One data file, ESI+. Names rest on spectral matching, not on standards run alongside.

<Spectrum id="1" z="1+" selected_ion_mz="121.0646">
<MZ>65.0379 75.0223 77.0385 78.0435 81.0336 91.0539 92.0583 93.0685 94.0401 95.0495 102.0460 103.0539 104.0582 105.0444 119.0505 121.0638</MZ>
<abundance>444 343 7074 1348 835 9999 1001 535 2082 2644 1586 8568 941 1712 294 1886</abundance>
<ion>"C5H5+ loss of C3H4O" "" "C6H5+ loss of C2H4O" "" "C5H5O+ loss of C3H4" "C7H7+ loss of CH2O" "" "" "" "C6H7O+ loss of C2H2" "C8H6+•" "C8H7+ loss of H2O" "" "" "" "precursor"</ion>
</Spectrum>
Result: The ion is C8H9O+. Confidence 1.00. Eluted at 0.4 min.

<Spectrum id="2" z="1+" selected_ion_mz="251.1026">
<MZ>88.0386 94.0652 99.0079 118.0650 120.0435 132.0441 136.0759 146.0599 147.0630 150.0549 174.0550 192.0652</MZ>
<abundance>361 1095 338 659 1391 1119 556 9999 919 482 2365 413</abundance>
<ion>"C3H6NO2+ loss of C9H9NO2" "C6H8N+ loss of C6H7NO4" "C4H3O3+ loss of C8H12N2O" "" "C7H6NO+ loss of C5H9NO3" "C8H6NO+ loss of C4H9NO3" "C8H10NO+ loss of C4H5NO3" "C9H8NO+ loss of C3H7NO3" "" "C8H8NO2+ loss of C4H7NO2" "C10H8NO2+ loss of C2H7NO2" "C10H10NO3+ loss of C2H5NO"</ion>
</Spectrum>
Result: [M+H]+ of C12H14N2O4; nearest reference CC(=O)NC(CC(=O)c1ccccc1N)C(=O)O, or a close isomer. Eluted at 3.0 min.

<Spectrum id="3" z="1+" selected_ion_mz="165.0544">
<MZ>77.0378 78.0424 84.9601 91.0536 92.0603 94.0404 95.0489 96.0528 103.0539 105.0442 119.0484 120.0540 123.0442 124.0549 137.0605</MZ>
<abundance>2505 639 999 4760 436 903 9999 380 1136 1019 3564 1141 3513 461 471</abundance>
<ion>"C6H5+ loss of C3H4O3" "" "" "C7H7+ loss of C2H2O3" "" "" "C6H7O+ loss of C3H2O2" "" "C8H7+ loss of CH2O3" "" "C8H7O+ loss of CH2O2" "" "C7H7O2+ loss of C2H2O" "" ""</ion>
</Spectrum>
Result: The ion is C9H9O3+. Confidence 1.00. Eluted at 0.4 min.

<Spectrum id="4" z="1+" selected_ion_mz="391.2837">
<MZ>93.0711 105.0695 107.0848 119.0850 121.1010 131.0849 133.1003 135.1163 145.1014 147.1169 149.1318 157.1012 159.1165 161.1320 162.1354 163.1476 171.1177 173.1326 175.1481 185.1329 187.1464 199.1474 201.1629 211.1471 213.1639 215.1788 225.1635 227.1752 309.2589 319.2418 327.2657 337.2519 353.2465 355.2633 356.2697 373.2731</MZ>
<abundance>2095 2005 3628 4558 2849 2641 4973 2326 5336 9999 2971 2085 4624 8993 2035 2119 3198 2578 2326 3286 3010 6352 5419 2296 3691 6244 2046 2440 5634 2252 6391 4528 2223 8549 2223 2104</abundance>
<ion>"" "C8H9+" "C8H11+" "C9H11+" "C9H13+" "C10H11+" "C10H13+" "C10H15+" "C11H13+" "C11H15+" "C11H17+" "C12H13+" "C12H15+" "C12H17+" "" "C12H19+" "" "C13H17+" "C13H19+" "C14H17+" "" "C15H19+ loss of C9H20O4" "C15H21+ loss of C9H18O4" "C16H19+ loss of C8H20O4" "C16H21+ loss of C8H18O4" "C16H23+ loss of C8H16O4" "" "" "" "C24H31+ loss of H8O4" "" "C24H33O+ loss of 3 H2O" "" "C24H35O2+ loss of 2 H2O" "" "C24H37O3+ loss of H2O"</ion>
</Spectrum>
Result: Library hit: 12-Ketolithocholic acid; C24H38O4; [M+H]+; CC(CCC(=O)O)C1CCC2C3CCC4CC(O)CCC4(C)C3CC(=O)C12C. Eluted at 5.5 min.

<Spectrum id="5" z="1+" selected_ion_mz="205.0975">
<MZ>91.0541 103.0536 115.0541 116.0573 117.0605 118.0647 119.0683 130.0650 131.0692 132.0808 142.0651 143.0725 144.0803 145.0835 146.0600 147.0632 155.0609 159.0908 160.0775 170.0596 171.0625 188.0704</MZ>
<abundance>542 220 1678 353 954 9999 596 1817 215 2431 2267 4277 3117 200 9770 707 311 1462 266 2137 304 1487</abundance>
<ion>"C7H7+ loss of C4H6N2O2" "" "C9H7+ loss of C2H6N2O2" "" "" "C8H8N+ loss of C3H5NO2" "" "C9H8N+ indolylmethyl (quinolinium)" "" "C9H10N+ loss of C2H3NO2" "C10H8N+ loss of CH5NO2" "C10H9N+•" "C10H10N+ loss of CH3NO2" "" "C9H8NO+ loss of C2H5NO" "" "" "C10H11N2+ tryptophan immonium" "" "C11H8NO+ loss of H2O + NH3" "" "C11H10NO2+ loss of NH3"</ion>
</Spectrum>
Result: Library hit: Tryptophan; C11H12N2O2; [M+H]+; NC(Cc1c[nH]c2ccccc12)C(=O)O. Eluted at 1.1 min.

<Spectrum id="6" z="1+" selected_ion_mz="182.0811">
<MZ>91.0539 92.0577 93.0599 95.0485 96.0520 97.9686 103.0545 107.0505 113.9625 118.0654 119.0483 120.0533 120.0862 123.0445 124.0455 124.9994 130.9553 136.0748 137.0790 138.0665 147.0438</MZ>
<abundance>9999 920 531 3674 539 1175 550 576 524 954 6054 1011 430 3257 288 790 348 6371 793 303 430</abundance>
<ion>"C7H7+ loss of C2H5NO3" "" "" "C6H7O+ loss of C3H5NO2" "" "" "C8H7+ loss of CH5NO3" "" "" "C8H8N+ loss of CH2O2 + H2O" "C8H7O+ loss of CH5NO2" "" "" "C7H7O2+ loss of C2H5NO" "" "" "" "C8H10NO+ loss of CH2O2" "" "" "C9H7O2+ loss of H2O + NH3"</ion>
</Spectrum>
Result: Neutral formula C9H11NO3 ([M+H]+); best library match Tyrosine, SMILES NC(Cc1ccc(O)cc1)C(=O)O. Could also be 3-Hydroxyphenylalanine (NC(Cc1cccc(O)c1)C(=O)O). Eluted at 0.3 min.

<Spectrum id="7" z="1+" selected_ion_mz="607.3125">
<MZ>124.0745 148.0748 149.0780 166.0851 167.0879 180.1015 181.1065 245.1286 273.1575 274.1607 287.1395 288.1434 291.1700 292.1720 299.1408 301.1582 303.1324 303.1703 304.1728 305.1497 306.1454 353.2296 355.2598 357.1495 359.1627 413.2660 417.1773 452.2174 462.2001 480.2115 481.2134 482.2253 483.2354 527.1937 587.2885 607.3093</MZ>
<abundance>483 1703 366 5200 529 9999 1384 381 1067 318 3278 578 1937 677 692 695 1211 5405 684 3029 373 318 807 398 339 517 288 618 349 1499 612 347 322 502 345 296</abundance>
<ion>"C7H10NO+" "C9H10NO+" "" "C9H12NO2+" "" "C10H14NO2+" "" "" "" "" "" "" "C16H23N2O3+" "" "" "C22H21O+" "C16H19N2O4+" "C17H23N2O3+" "" "C16H21N2O4+" "" "" "" "" "" "" "" "C25H30N3O5+ loss of C8H13NO2" "" "C26H30N3O6+ loss of C7H13NO" "" "" "" "" "" "precursor"</ion>
</Spectrum>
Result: Ion C33H43N4O7+, likely [M+H]+ of C33H42N4O7; structure open. Confidence 0.94. Eluted at 4.8 min.

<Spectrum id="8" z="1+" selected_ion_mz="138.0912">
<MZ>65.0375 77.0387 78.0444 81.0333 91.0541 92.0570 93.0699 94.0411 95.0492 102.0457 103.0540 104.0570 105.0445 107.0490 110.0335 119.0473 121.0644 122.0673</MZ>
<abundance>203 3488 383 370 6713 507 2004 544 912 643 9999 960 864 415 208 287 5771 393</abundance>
<ion>"" "C6H5+ phenyl" "" "" "C7H7+ benzyl/tropylium" "" "C7H9+ loss of CH3NO" "" "C6H7O+ loss of C2H5N" "" "C8H7+ loss of H2O + NH3" "" "" "" "" "" "C8H9O+ loss of NH3" ""</ion>
</Spectrum>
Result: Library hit: Tyramine; C8H11NO; [M+H]+; NCCc1ccc(O)cc1. Eluted at 0.4 min.

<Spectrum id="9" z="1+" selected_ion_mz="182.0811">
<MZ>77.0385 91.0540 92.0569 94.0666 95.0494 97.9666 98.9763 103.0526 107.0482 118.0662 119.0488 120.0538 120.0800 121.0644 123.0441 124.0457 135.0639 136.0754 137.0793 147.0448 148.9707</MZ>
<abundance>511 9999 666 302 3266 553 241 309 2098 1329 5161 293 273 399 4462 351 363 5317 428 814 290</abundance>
<ion>"C6H5+ phenyl" "C7H7+ benzyl/tropylium" "" "" "C6H7O+ loss of C3H5NO2" "" "" "" "C7H7O+ hydroxybenzyl" "" "C8H7O+ loss of CH5NO2" "" "" "C8H9O+ loss of CH3NO2" "C7H7O2+ loss of C2H5NO" "" "" "C8H10NO+ tyrosine immonium" "" "" ""</ion>
</Spectrum>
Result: Tyrosine, C9H11NO3, [M+H]+, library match (level 2). SMILES NC(Cc1ccc(O)cc1)C(=O)O. Eluted at 0.4 min.

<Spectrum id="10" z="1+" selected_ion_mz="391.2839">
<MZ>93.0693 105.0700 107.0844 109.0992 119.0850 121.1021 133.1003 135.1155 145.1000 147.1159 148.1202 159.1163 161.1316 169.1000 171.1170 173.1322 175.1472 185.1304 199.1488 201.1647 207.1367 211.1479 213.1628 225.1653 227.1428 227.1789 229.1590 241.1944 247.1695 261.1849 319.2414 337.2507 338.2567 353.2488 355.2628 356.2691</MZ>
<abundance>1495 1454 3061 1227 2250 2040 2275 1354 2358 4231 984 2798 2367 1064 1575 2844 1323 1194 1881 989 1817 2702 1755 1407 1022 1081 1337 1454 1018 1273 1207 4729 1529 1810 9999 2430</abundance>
<ion>"" "C8H9+" "C8H11+" "" "C9H11+" "" "C10H13+" "C10H15+" "C11H13+" "C11H15+" "" "C12H15+" "C12H17+" "C13H13+" "C13H15+" "C13H17+" "C13H19+" "" "" "" "C13H19O2+ loss of C11H20O2" "C16H19+ loss of C8H20O4" "C16H21+ loss of C8H18O4" "" "" "C17H23+ loss of C7H16O4" "C16H21O+ loss of C8H18O3" "C18H25+ loss of C6H14O4" "C16H23O2+ loss of C8H16O2" "C17H25O2+ loss of C7H14O2" "C24H31+ loss of H8O4" "C24H33O+ loss of 3 H2O" "" "" "C24H35O2+ loss of 2 H2O" ""</ion>
</Spectrum>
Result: C24H40O5, seen as [M+H-H2O]+. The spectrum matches cholic acid, CC(CCC(=O)O)C1CCC2C3C(O)CC4CC(O)CCC4(C)C3CC(O)C12C (MSI level 2). Alternative with the same formula: 3a,4b,7a-trihydroxy-5b-cholanoic acid (CC(CCC(=O)O)C1CCC2C3C(O)CC4C(O)C(O)CCC4(C)C3CCC12C). Eluted at 4.4 min.

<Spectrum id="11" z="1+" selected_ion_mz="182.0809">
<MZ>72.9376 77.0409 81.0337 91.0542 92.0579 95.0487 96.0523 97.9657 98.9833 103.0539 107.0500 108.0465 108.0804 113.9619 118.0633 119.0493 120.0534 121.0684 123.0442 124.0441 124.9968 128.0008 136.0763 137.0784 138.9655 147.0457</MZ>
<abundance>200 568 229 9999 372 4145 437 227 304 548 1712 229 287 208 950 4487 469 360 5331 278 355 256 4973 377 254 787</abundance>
<ion>"" "" "" "C7H7+ benzyl/tropylium" "" "C6H7O+ loss of C3H5NO2" "" "" "" "" "" "" "" "" "" "C8H7O+ loss of CH5NO2" "" "" "C7H7O2+ loss of C2H5NO" "" "" "" "C8H10NO+ tyrosine immonium" "" "" ""</ion>
</Spectrum>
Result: C9H11NO3, seen as [M+H]+. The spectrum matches Tyrosine, NC(Cc1ccc(O)cc1)C(=O)O (MSI level 2). Eluted at 0.3 min.

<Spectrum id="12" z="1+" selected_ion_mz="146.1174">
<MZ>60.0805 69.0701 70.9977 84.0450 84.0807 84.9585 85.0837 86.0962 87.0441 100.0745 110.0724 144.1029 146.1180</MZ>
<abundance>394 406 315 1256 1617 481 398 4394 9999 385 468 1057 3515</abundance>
<ion>"" "C5H9+ loss of C2H7NO2" "" "C4H6NO+ loss of C3H10O" "C5H10N+ loss of C2H6O2" "" "" "C5H12N+ loss of C2H4O2" "C4H7O2+ loss of C3H9N" "" "" "" "precursor"</ion>
</Spectrum>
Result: The ion is C7H16NO2+. Confidence 1.00. Eluted at 0.3 min.

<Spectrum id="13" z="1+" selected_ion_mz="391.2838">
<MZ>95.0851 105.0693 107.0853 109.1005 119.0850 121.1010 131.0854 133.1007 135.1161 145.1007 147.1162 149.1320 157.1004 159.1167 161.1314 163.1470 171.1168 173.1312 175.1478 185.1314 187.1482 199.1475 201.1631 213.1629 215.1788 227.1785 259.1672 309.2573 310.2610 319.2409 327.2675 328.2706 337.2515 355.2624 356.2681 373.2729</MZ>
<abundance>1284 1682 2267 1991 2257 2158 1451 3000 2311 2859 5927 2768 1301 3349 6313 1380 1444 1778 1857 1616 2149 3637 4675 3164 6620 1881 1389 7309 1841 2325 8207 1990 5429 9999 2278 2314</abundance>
<ion>"C7H11+" "C8H9+" "C8H11+" "C8H13+" "C9H11+" "C9H13+" "C10H11+" "C10H13+" "C10H15+" "C11H13+" "C11H15+" "C11H17+" "C12H13+" "C12H15+" "C12H17+" "C12H19+" "C13H15+" "C13H17+" "C13H19+" "C14H17+" "C14H19+" "C15H19+ loss of C9H20O4" "C15H21+ loss of C9H18O4" "C16H21+ loss of C8H18O4" "C16H23+ loss of C8H16O4" "C17H23+ loss of C7H16O4" "" "C23H33+ loss of CH6O4" "" "C24H31+ loss of H8O4" "C23H35O+ loss of CH2O2 + H2O" "" "C24H33O+ loss of 3 H2O" "C24H35O2+ loss of 2 H2O" "" "C24H37O3+ loss of H2O"</ion>
</Spectrum>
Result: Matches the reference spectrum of 12-Ketolithocholic acid. Formula C24H38O4, ion [M+H]+, structure CC(CCC(=O)O)C1CCC2C3CCC4CC(O)CCC4(C)C3CC(=O)C12C. Eluted at 5.5 min.

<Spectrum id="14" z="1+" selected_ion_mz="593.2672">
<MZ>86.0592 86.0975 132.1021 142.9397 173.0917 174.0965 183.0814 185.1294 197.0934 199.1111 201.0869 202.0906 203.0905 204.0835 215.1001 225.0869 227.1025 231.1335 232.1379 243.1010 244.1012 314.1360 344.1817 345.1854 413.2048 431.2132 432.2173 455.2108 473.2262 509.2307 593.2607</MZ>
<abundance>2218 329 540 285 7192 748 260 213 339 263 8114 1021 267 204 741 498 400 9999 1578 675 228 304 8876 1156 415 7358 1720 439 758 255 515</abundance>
<ion>"C4H8NO+" "" "C6H14NO2+" "" "C7H13N2O3+" "" "" "" "" "" "C8H13N2O4+" "" "" "" "" "C10H13N2O4+" "C10H15N2O4+" "C10H19N2O4+" "" "C15H15O3+" "" "" "C15H26N3O6+" "" "C23H29N2O5+ loss of CH12N2O8" "C18H31N4O8+ loss of C6H10O5" "" "" "" "" "precursor"</ion>
</Spectrum>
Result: Ion C24H41N4O13+, likely [M+H]+ of C24H40N4O13; structure open. Confidence 0.93. Eluted at 0.4 min.
Ranked candidates for C24H40N4O13 [M+H]+: 0.14 CC(C)C(NC(=O)C1CC(O)CN1C(=O)C1CC(O)CN1C(=O)C(N)COC1OC(CO)C(O)C(O)C1O)C(=O)O (in silico) | 0.86 none of these

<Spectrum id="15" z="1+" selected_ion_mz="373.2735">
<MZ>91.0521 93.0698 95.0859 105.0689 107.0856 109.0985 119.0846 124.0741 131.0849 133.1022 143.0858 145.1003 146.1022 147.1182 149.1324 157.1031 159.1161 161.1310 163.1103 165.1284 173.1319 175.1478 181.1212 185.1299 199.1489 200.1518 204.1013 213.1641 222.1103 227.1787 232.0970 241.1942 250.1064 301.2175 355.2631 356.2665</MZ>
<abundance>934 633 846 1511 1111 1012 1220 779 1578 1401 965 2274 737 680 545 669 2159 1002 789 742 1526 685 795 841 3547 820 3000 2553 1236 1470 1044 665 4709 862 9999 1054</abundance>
<ion>"" "C7H9+" "C7H11+" "C8H9+" "C8H11+" "" "C9H11+" "" "C10H11+" "" "C11H11+" "C11H13+" "" "" "C11H17+" "" "C12H15+" "" "" "" "C13H17+" "C13H19+ loss of C11H18O3" "C11H17O2+ loss of C13H20O" "" "" "" "" "C16H21+ loss of C8H16O3" "" "C17H23+ loss of C7H14O3" "" "C18H25+ loss of C6H12O3" "" "" "C24H35O2+ loss of H2O" ""</ion>
</Spectrum>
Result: The ion is C24H37O3+. Class: Steroids and steroid derivatives. Confidence 1.00. Eluted at 4.1 min.
Ranked candidates for C24H40O5 [M+H-2H2O]+: 0.07 cholic acid, CC(CCC(=O)O)C1CCC2C3C(O)CC4CC(O)CCC4(C)C3CC(O)C12C | 0.05 3a,7a,14a-(OH)3-5b-cholanic acid, CC(CCC(=O)O)C1CCC2(O)C3C(O)CC4CC(O)CCC4(C)C3CCC12C | 0.88 none of these

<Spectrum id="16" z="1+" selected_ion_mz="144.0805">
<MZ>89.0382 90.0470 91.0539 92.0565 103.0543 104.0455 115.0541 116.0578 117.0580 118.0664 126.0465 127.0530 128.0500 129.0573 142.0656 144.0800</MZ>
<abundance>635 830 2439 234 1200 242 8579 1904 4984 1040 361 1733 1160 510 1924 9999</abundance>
<ion>"C7H5+ loss of C3H5N" "" "C7H7+ loss of C3H3N" "" "C8H7+ loss of C2H3N" "" "C9H7+ loss of CH3N" "" "C8H7N+•" "" "" "C10H7+ loss of NH3" "C9H6N+ loss of CH4" "" "" "precursor"</ion>
</Spectrum>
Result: The ion is C10H10N+. Confidence 1.00. Eluted at 1.5 min.

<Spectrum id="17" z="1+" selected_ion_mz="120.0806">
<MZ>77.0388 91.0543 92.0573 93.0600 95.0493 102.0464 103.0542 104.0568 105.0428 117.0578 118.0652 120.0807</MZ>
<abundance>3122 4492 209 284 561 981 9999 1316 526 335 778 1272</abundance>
<ion>"C6H5+ loss of C2H5N" "C7H7+ loss of CH3N" "" "" "" "" "C8H7+ loss of NH3" "" "" "" "" "precursor"</ion>
</Spectrum>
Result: The ion is C8H10N+. Confidence 1.00. Eluted at 0.6 min.

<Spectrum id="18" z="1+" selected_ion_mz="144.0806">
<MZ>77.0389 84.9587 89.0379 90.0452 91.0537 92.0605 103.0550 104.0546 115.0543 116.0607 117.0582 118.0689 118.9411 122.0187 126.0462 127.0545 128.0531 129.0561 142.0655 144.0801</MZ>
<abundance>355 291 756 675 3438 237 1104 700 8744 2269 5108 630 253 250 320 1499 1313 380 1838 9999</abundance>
<ion>"C6H5+ loss of C4H5N" "" "C7H5+ loss of C3H5N" "" "C7H7+ loss of C3H3N" "" "" "" "C9H7+ loss of CH3N" "" "" "" "" "" "" "C10H7+ loss of NH3" "" "" "" "precursor"</ion>
</Spectrum>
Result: The ion is C10H10N+. Confidence 1.00. Eluted at 1.5 min.

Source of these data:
Organism or sample type: Acinonyx jubatus
Mass spectrometer: maXis
Study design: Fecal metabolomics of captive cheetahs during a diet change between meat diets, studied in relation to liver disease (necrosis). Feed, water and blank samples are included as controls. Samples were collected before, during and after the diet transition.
Health: healthy
Treatment: original diet (Special Beef)
Method: C18 positive ESI maXis
Material: feces
Title: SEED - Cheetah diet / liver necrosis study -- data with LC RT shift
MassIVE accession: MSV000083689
